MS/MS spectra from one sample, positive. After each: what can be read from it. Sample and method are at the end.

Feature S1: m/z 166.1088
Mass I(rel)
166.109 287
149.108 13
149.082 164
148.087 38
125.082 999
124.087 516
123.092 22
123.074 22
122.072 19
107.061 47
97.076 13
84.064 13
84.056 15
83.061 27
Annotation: Ion formula C7H12N5+; adduct and structure open. It comes off at 11.8 min.
Peak assignments: 166.109 = C7H12N5+ (precursor); 149.082 = C7H9N4+ (loss of NH3); 125.082 = C5H9N4+ (loss of C2H3N); 124.087 = C6H10N3+ (loss of CH2N2); 107.061 = C6H7N2+ (loss of CH5N3)

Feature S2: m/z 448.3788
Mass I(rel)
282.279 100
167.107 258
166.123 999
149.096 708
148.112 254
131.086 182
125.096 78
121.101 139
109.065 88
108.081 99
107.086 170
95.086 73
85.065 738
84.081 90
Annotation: Ion formula C28H50NO3+; adduct and structure open. It comes off at 11.4 min.
Peak assignments: 282.279 = C18H36NO+; 167.107 = C10H15O2+; 166.123 = C10H16NO+; 149.096 = C10H13O+; 148.112 = C10H14N+; 131.086 = C10H11+; 125.096 = C8H13O+; 121.101 = C9H13+; 109.065 = C7H9O+; 108.081 = C7H10N+; 107.086 = C8H11+; 95.086 = C7H11+; 85.065 = C5H9O+; 84.081 = C5H10N+

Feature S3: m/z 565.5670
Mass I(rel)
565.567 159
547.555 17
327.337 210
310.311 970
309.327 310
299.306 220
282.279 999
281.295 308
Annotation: Ion formula C36H73N2O2+; adduct and structure open. Class: Fatty Acyls. It comes off at 11.9 min.
Peak assignments: 565.567 = C36H73N2O2+ (precursor); 327.337 = C20H43N2O+; 310.311 = C20H40NO+; 309.327 = C20H41N2+; 299.306 = C18H39N2O+; 282.279 = C18H36NO+; 281.295 = C18H37N2+

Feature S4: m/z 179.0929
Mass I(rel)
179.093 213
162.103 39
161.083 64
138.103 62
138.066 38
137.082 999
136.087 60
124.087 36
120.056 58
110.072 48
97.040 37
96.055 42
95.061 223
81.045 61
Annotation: Ion formula C8H11N4O+; adduct and structure open. It comes off at 11.7 min.
Peak assignments: 179.093 = C8H11N4O+ (precursor); 161.083 = C8H9N4+ (loss of H2O); 137.082 = C6H9N4+ (loss of C2H2O); 136.087 = C7H10N3+ (loss of HNCO); 120.056 = C6H6N3+ (loss of C2H5NO); 110.072 = C5H8N3+ (loss of C3H3NO); 96.055 = C4H6N3+ (loss of C4H5NO); 95.061 = C5H7N2+ (loss of C3H4N2O); 81.045 = C4H5N2+ (loss of C4H6N2O)

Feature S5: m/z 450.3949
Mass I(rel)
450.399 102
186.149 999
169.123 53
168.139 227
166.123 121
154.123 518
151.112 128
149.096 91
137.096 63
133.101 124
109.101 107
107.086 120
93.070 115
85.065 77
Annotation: Likely formula C28H51NO3 ([M+H]+, ion C28H52NO3+). It comes off at 11.7 min.
Peak assignments: 450.399 = C28H52NO3+ (precursor); 186.149 = C10H20NO2+; 169.123 = C10H17O2+; 168.139 = C10H18NO+; 166.123 = C10H16NO+; 154.123 = C9H16NO+; 151.112 = C10H15O+; 149.096 = C10H13O+; 137.096 = C9H13O+; 133.101 = C10H13+; 109.101 = C8H13+; 107.086 = C8H11+; 93.070 = C7H9+; 85.065 = C5H9O+

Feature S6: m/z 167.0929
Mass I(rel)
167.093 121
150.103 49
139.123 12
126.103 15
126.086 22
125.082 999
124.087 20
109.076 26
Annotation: Likely formula C7H10N4O ([M+H]+, ion C7H11N4O+). Class: Organonitrogen compounds. It comes off at 12.1 min.
Peak assignments: 167.093 = C7H11N4O+ (precursor); 125.082 = C5H9N4+ (loss of C2H2O)
Chance of each structure for C7H10N4O [M+H]+: CC(=O)Nc1nc(C)nc(C)n1 (in silico) 0.06; CC(=O)Nc1nnc(C)c(C)n1 (in silico) 0.05; N-[6-(methylamino)pyrimidin-4-yl]acetamide, CNc1cc(NC(C)=O)ncn1 0.04; something else 0.85

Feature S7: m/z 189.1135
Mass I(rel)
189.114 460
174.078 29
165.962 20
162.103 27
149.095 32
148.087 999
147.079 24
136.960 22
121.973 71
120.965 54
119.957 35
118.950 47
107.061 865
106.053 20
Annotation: Ion formula C10H13N4+; adduct and structure open. It comes off at 11.8 min.
Peak assignments: 189.114 = C10H13N4+ (precursor); 148.087 = C8H10N3+ (loss of C2H3N); 107.061 = C6H7N2+ (loss of C4H6N2)

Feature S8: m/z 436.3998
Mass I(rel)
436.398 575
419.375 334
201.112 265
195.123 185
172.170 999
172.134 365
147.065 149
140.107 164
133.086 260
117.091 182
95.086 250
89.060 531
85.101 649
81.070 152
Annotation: Ion formula C24H54NO5+; adduct and structure open. It comes off at 12.0 min.
Peak assignments: 436.398 = C24H54NO5+ (precursor); 419.375 = C24H51O5+ (loss of NH3); 195.123 = C8H19O5+; 172.170 = C10H22NO+; 172.134 = C9H18NO2+; 147.065 = C6H11O4+; 117.091 = C6H13O2+; 95.086 = C7H11+; 85.101 = C6H13+; 81.070 = C6H9+

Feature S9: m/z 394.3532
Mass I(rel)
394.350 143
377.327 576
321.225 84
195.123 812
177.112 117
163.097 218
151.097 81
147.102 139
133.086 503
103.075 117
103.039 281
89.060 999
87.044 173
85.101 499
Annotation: Likely formula C21H44O5 ([M+NH4]+, ion C21H48NO5+). Class: Organooxygen compounds. It comes off at 10.9 min.
Peak assignments: 394.350 = C21H48NO5+ (precursor); 377.327 = C21H45O5+ (loss of NH3); 195.123 = C8H19O5+; 163.097 = C7H15O4+; 151.097 = C6H15O4+; 147.102 = C7H15O3+; 103.075 = C5H11O2+; 103.039 = C4H7O3+; 87.044 = C4H7O2+; 85.101 = C6H13+
Chance of each structure for C21H44O5 [M+NH4]+: 2-[2-[2-(2-tridecoxyethoxy)ethoxy]ethoxy]ethanol, CCCCCCCCCCCCCOCCOCCOCCOCCO 0.39; 2-[2-[2-[2-(11-methyldodecoxy)ethoxy]ethoxy]ethoxy]ethanol, CC(C)CCCCCCCCCCOCCOCCOCCOCCO 0.11; CCCCCCCCCC(C)CCOCCOCCOCCOCCO (in silico) 0.03; something else 0.47

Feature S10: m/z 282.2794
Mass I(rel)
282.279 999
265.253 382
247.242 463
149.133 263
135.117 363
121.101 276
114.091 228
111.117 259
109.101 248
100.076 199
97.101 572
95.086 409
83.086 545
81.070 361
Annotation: Ion formula C18H36NO+; adduct and structure open. Class: Fatty Acyls. It comes off at 11.3 min.
Peak assignments: 282.279 = C18H36NO+ (precursor); 265.253 = C18H33O+ (loss of NH3); 247.242 = C18H31+ (loss of H2O + NH3); 149.133 = C11H17+; 135.117 = C10H15+; 121.101 = C9H13+; 114.091 = C6H12NO+; 111.117 = C8H15+; 109.101 = C8H13+; 100.076 = C5H10NO+; 97.101 = C7H13+; 95.086 = C7H11+; 83.086 = C6H11+; 81.070 = C6H9+

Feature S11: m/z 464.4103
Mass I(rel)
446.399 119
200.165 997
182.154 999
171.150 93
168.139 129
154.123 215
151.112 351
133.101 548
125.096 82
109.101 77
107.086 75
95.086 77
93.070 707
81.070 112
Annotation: Ion formula C29H54NO3+; adduct and structure open. It comes off at 11.9 min.
Peak assignments: 446.399 = C29H52NO2+ (loss of H2O); 200.165 = C11H22NO2+; 182.154 = C11H20NO+; 168.139 = C10H18NO+; 154.123 = C9H16NO+; 151.112 = C10H15O+; 133.101 = C10H13+; 125.096 = C8H13O+; 109.101 = C8H13+; 107.086 = C8H11+; 95.086 = C7H11+; 93.070 = C7H9+; 81.070 = C6H9+

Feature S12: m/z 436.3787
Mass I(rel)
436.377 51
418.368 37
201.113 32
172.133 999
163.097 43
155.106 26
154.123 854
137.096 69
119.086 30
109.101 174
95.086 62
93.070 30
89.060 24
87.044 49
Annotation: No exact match. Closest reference: FA 18:1 amide of gamma-aminobutyric acid ([M+H]+ 368.3159), shifted by +68.0626 (+C5H8). Formula C27H49NO3, [M+H]+. Treat the relationship as a lead only. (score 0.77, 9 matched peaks). It comes off at 11.5 min.
Peak assignments: 436.377 = C27H50NO3+ (precursor); 172.133 = C9H18NO2+; 155.106 = C9H15O2+; 154.123 = C9H16NO+; 109.101 = C8H13+; 95.086 = C7H11+; 93.070 = C7H9+; 87.044 = C4H7O2+

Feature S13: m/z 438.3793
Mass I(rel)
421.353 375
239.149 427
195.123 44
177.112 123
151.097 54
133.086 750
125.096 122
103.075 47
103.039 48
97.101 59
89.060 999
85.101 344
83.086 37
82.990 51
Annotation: Likely formula C23H48O6 ([M+NH4]+, ion C23H52NO6+). Class: Organooxygen compounds. It comes off at 10.9 min.
Peak assignments: 421.353 = C23H49O6+ (loss of NH3); 239.149 = C10H23O6+; 195.123 = C8H19O5+; 151.097 = C6H15O4+; 125.096 = C8H13O+; 103.075 = C5H11O2+; 103.039 = C4H7O3+; 97.101 = C7H13+; 85.101 = C6H13+
Chance of each structure for C23H48O6 [M+NH4]+: 2-[2-[2-[2-(2-tridecoxyethoxy)ethoxy]ethoxy]ethoxy]ethanol, CCCCCCCCCCCCCOCCOCCOCCOCCOCCO 0.30; something else 0.70

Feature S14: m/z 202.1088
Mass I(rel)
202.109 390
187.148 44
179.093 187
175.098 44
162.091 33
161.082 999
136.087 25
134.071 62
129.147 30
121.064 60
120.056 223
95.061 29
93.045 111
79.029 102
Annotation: Ion formula C10H12N5+; adduct and structure open. It comes off at 11.6 min.
Peak assignments: 202.109 = C10H12N5+ (precursor); 175.098 = C9H11N4+ (loss of HCN); 161.082 = C8H9N4+ (loss of C2H3N); 134.071 = C7H8N3+ (loss of C3H4N2); 120.056 = C6H6N3+ (loss of C4H6N2); 93.045 = C5H5N2+; 79.029 = C4H3N2+

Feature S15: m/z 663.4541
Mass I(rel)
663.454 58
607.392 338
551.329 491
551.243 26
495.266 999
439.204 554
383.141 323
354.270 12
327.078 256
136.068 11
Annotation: Putatively Tris(2,4-di-tert-butylphenyl)phosphate (C42H63O4P, [M+H]+): CC(C)(C)c1ccc(OP(=O)(Oc2ccc(C(C)(C)C)cc2C(C)(C)C)Oc2ccc(C(C)(C)C)cc2C(C)(C)C)c(C(C)(C)C)c1 Isomers are not excluded. Compound class: Organic phosphoric acids and derivatives. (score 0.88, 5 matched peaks). It comes off at 11.9 min.
Peak assignments: 663.454 = C42H64O4P+ (precursor); 607.392 = C38H56O4P+ (loss of C4H8); 551.329 = C34H48O4P+; 495.266 = C30H40O4P+; 439.204 = C26H32O4P+; 383.141 = C22H24O4P+

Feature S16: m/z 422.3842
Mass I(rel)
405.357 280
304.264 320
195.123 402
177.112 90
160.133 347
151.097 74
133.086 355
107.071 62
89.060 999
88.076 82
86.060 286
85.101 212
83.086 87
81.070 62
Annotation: Ion formula C23H52NO5+; adduct and structure open. It comes off at 11.7 min.
Peak assignments: 405.357 = C23H49O5+ (loss of NH3); 195.123 = C8H19O5+; 160.133 = C8H18NO2+; 151.097 = C6H15O4+; 107.071 = C4H11O3+; 85.101 = C6H13+; 83.086 = C6H11+; 81.070 = C6H9+

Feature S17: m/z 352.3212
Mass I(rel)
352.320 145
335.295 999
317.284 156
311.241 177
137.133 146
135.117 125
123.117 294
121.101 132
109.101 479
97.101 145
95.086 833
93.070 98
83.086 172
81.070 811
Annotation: Ion formula C22H42NO2+; adduct and structure open. It comes off at 11.1 min.
Peak assignments: 352.320 = C22H42NO2+ (precursor); 335.295 = C22H39O2+ (loss of NH3); 317.284 = C22H37O+ (loss of H2O + NH3); 137.133 = C10H17+; 135.117 = C10H15+; 123.117 = C9H15+; 121.101 = C9H13+; 109.101 = C8H13+; 97.101 = C7H13+; 95.086 = C7H11+; 93.070 = C7H9+; 83.086 = C6H11+; 81.070 = C6H9+

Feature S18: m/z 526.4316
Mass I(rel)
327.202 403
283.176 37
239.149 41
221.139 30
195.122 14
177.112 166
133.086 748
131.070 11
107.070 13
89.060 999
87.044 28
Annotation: Likely formula C27H56O8 ([M+NH4]+, ion C27H60NO8+). Class: Organooxygen compounds. It comes off at 11.1 min.
Peak assignments: 327.202 = C14H31O8+; 239.149 = C10H23O6+
Chance of each structure for C27H56O8 [M+NH4]+: CCCCCCCCCCCCCOCCOCCOCCOCCOCCOCCOCCO 0.19; CCCCCCCCCCCC(C)OCCOCCOCCOCCOCCOCCOCCO (in silico) 0.10; something else 0.71

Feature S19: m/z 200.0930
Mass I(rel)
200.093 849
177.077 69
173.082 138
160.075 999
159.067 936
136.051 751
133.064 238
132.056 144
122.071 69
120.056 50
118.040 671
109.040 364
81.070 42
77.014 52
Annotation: Ion formula C10H10N5+; adduct and structure open. It comes off at 11.6 min.
Peak assignments: 200.093 = C10H10N5+ (precursor); 173.082 = C9H9N4+ (loss of HCN); 160.075 = C8H8N4+•; 159.067 = C8H7N4+ (loss of C2H3N); 133.064 = C7H7N3+•; 132.056 = C7H6N3+ (loss of C3H4N2); 122.071 = C6H8N3+ (loss of C4H2N2); 120.056 = C6H6N3+ (loss of C4H4N2); 118.040 = C6H4N3+ (loss of C4H6N2); 77.014 = C4HN2+

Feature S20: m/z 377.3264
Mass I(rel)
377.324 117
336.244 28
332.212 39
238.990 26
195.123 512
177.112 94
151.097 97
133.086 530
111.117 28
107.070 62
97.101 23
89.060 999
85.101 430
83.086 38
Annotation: Ion formula C21H45O5+; adduct and structure open. Class: Organooxygen compounds. It comes off at 11.0 min.
Peak assignments: 377.324 = C21H45O5+ (precursor); 195.123 = C8H19O5+; 151.097 = C6H15O4+; 107.070 = C4H11O3+; 85.101 = C6H13+

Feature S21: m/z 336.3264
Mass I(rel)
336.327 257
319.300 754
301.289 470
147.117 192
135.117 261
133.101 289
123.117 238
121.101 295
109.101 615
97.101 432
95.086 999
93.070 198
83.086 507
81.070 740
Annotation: Likely formula C22H41NO ([M+H]+, ion C22H42NO+). It comes off at 11.8 min.
Peak assignments: 336.327 = C22H42NO+ (precursor); 319.300 = C22H39O+ (loss of NH3); 301.289 = C22H37+ (loss of H2O + NH3); 147.117 = C11H15+; 135.117 = C10H15+; 133.101 = C10H13+; 123.117 = C9H15+; 121.101 = C9H13+; 109.101 = C8H13+; 97.101 = C7H13+; 95.086 = C7H11+; 93.070 = C7H9+; 83.086 = C6H11+; 81.070 = C6H9+

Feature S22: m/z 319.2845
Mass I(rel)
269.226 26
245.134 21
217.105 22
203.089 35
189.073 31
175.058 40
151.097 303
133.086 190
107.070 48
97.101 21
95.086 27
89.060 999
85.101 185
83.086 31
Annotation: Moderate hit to Triethylene Glycol Monododecyl Ether, CCCCCCCCCCCCOCCOCCOCCO; C18H38O4 as [M+H]+. The formula is firmer than the structure. The spectrum does not place double bonds or branches. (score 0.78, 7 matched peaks). It comes off at 11.0 min.
Peak assignments: 151.097 = C6H15O4+; 107.070 = C4H11O3+; 97.101 = C7H13+; 85.101 = C6H13+

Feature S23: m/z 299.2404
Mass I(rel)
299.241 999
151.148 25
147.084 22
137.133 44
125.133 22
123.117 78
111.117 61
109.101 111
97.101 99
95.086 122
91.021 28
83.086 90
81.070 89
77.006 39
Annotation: Likely formula C18H34OS ([M+H]+, ion C18H35OS+). It comes off at 11.0 min.
Peak assignments: 299.241 = C18H35OS+ (precursor); 151.148 = C11H19+; 147.084 = C7H15OS+; 137.133 = C10H17+; 125.133 = C9H17+; 123.117 = C9H15+; 111.117 = C8H15+; 109.101 = C8H13+; 97.101 = C7H13+; 95.086 = C7H11+; 91.021 = C3H7OS+; 83.086 = C6H11+; 81.070 = C6H9+; 77.006 = C2H5OS+

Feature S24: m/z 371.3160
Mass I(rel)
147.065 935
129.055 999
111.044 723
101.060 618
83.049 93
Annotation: [M+H]+ of Di(2-ethylhexyl) adipate (C22H42O4); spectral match. CCCCC(CC)COC(=O)CCCCC(=O)OCC(CC)CCCC. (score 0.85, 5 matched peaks). It comes off at 12.0 min.
Peak assignments: 147.065 = C6H11O4+; 129.055 = C6H9O3+; 111.044 = C6H7O2+; 101.060 = C5H9O2+; 83.049 = C5H7O+

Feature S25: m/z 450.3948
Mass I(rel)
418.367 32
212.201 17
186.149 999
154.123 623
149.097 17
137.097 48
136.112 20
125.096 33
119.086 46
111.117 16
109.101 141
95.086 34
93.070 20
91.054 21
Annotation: Likely formula C28H51NO3 ([M+H]+, ion C28H52NO3+). It comes off at 12.1 min.
Peak assignments: 186.149 = C10H20NO2+; 154.123 = C9H16NO+; 137.097 = C9H13O+; 119.086 = C9H11+; 109.101 = C8H13+
Chance of each structure for C28H51NO3 [M+H]+: CCCCCCCCC=CCCCCCCCC(=O)NCC1(CC(=O)OC)CCCCC1 (in silico) 0.15; something else 0.85

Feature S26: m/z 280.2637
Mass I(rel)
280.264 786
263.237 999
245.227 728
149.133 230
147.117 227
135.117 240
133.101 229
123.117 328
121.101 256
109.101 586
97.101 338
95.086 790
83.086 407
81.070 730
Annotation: Ion formula C18H34NO+; adduct and structure open. Class: Fatty Acyls. It comes off at 11.1 min.
Peak assignments: 280.264 = C18H34NO+ (precursor); 263.237 = C18H31O+ (loss of NH3); 245.227 = C18H29+ (loss of H2O + NH3); 149.133 = C11H17+; 147.117 = C11H15+; 135.117 = C10H15+; 133.101 = C10H13+; 123.117 = C9H15+; 121.101 = C9H13+; 109.101 = C8H13+; 97.101 = C7H13+; 95.086 = C7H11+; 83.086 = C6H11+; 81.070 = C6H9+

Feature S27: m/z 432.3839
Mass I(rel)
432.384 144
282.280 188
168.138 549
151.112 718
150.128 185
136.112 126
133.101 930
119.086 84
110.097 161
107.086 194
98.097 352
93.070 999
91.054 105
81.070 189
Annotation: Likely formula C28H49NO2 ([M+H]+, ion C28H50NO2+). It comes off at 11.8 min.
Peak assignments: 432.384 = C28H50NO2+ (precursor); 282.280 = C18H36NO+; 168.138 = C10H18NO+; 151.112 = C10H15O+; 150.128 = C10H16N+; 136.112 = C9H14N+; 133.101 = C10H13+; 119.086 = C9H11+; 110.097 = C7H12N+; 107.086 = C8H11+; 98.097 = C6H12N+; 93.070 = C7H9+; 91.054 = C7H7+; 81.070 = C6H9+

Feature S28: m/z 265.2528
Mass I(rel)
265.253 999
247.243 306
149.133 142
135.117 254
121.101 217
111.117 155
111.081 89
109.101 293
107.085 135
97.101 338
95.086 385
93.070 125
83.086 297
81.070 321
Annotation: Ion formula C18H33O+; adduct and structure open. Class: Fatty Acyls. It comes off at 11.3 min.
Peak assignments: 265.253 = C18H33O+ (precursor); 247.243 = C18H31+ (loss of H2O); 149.133 = C11H17+; 135.117 = C10H15+; 121.101 = C9H13+; 111.117 = C8H15+; 111.081 = C7H11O+; 109.101 = C8H13+; 107.085 = C8H11+; 97.101 = C7H13+; 95.086 = C7H11+; 93.070 = C7H9+; 83.086 = C6H11+; 81.070 = C6H9+

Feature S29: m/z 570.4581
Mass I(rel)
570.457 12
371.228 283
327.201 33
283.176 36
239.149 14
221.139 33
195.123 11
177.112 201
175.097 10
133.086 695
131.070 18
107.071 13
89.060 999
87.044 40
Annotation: Likely formula C29H60O9 ([M+NH4]+, ion C29H64NO9+). It comes off at 11.1 min.
Peak assignments: 570.457 = C29H64NO9+ (precursor); 371.228 = C16H35O9+; 177.112 = C8H17O4+; 133.086 = C6H13O3+; 89.060 = C4H9O2+
Chance of each structure for C29H60O9 [M+NH4]+: CCCCCCCCCCCC(C)OCCOCCOCCOCCOCCOCCOCCOCCO 0.26; CCCCCCCCCCCCCOCCOCCOCCOCCOCCOCCOCCOCCO 0.14; CCCCCCCCCCC(CC)OCCOCCOCCOCCOCCOCCOCCOCCO (in silico) 0.04; CCCCCCC(CCCCCC)OCCOCCOCCOCCOCCOCCOCCOCCO (in silico) 0.03; something else 0.53

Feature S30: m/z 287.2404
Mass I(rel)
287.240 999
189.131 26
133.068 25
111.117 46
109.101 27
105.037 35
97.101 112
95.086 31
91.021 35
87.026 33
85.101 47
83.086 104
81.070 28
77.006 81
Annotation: Likely formula C17H34OS ([M+H]+, ion C17H35OS+). It comes off at 11.1 min.
Peak assignments: 287.240 = C17H35OS+ (precursor); 189.131 = C10H21OS+ (loss of C7H14); 133.068 = C6H13OS+; 111.117 = C8H15+; 109.101 = C8H13+; 105.037 = C4H9OS+; 97.101 = C7H13+; 95.086 = C7H11+; 91.021 = C3H7OS+; 87.026 = C4H7S+; 85.101 = C6H13+; 83.086 = C6H11+; 81.070 = C6H9+; 77.006 = C2H5OS+

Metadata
Source given for the study: environmental samples
Instrument: Q Exactive
Preparation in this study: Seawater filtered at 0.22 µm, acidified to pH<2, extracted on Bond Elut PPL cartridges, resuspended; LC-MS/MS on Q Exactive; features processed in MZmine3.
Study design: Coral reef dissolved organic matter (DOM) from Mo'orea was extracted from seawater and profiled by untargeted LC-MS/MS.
Setting: coral reef, Mo'orea
Material: seawater DOM (PPL extract)
Method: Q Exactive LC-MS/MS, PPL extract
Data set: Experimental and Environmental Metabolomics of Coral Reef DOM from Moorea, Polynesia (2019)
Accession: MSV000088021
